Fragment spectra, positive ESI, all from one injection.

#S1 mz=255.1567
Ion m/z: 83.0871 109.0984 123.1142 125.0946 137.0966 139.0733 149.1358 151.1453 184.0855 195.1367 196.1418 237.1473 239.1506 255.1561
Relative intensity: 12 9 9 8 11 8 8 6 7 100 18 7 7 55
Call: Ion formula C12H24NaO4+; adduct and structure open. Estimated probability 0.99. RT = 3.1 min.
Annotated peaks: m/z 255.1561 C12H24NaO4+ precursor; m/z 195.1367 C12H19O2+; m/z 139.0733 C6H12NaO2+; m/z 137.0966 C9H13O+; m/z 125.0946 C8H13O+

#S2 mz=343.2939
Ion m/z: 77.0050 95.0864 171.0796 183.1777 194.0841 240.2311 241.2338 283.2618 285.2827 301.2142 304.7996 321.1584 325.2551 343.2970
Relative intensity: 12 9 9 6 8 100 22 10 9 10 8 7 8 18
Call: Ion formula C19H39N2O3+; adduct and structure open. Likely class: Carboxylic acids and derivatives. Estimated probability 0.94. RT = 3.1 min.
Annotated peaks: m/z 343.2970 C19H39N2O3+ precursor; m/z 283.2618 C18H35O2+; m/z 240.2311 C15H30NO+

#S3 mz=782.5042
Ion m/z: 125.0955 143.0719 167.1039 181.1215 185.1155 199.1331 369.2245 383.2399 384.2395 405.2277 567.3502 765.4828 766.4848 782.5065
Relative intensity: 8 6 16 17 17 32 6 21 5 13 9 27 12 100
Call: Ion formula C42H72NO12+; adduct and structure open. Likely class: Macrolides and analogues. Estimated probability 0.99. RT = 9.4 min.
Annotated peaks: m/z 782.5065 C42H72NO12+ precursor; m/z 567.3502 C31H51O9+; m/z 405.2277 C23H33O6+; m/z 384.2395 C20H34NO6+; m/z 383.2399 C21H35O6+; m/z 369.2245 C20H33O6+; m/z 199.1331 C11H19O3+; m/z 185.1155 C10H17O3+; m/z 181.1215 C11H17O2+; m/z 125.0955 C8H13O+

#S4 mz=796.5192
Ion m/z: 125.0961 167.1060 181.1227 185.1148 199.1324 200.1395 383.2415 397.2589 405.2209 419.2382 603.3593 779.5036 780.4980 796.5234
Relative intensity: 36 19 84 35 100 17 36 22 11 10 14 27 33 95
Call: Best ion formula, uncertain: C43H74NO12+. Another ion of the same compound would help confirm this. Estimated probability 0.89. RT = 9.9 min.
Annotated peaks: m/z 796.5234 C43H74NO12+ precursor; m/z 780.4980 C43H72O12+•; m/z 603.3593 C30H53NO11+•; m/z 405.2209 C30H29O+; m/z 397.2589 C22H37O6+; m/z 383.2415 C21H35O6+; m/z 199.1324 C11H19O3+; m/z 181.1227 C11H17O2+; m/z 167.1060 C10H15O2+; m/z 125.0961 C8H13O+

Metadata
Instrument: maXis
Run type: blank
Dataset: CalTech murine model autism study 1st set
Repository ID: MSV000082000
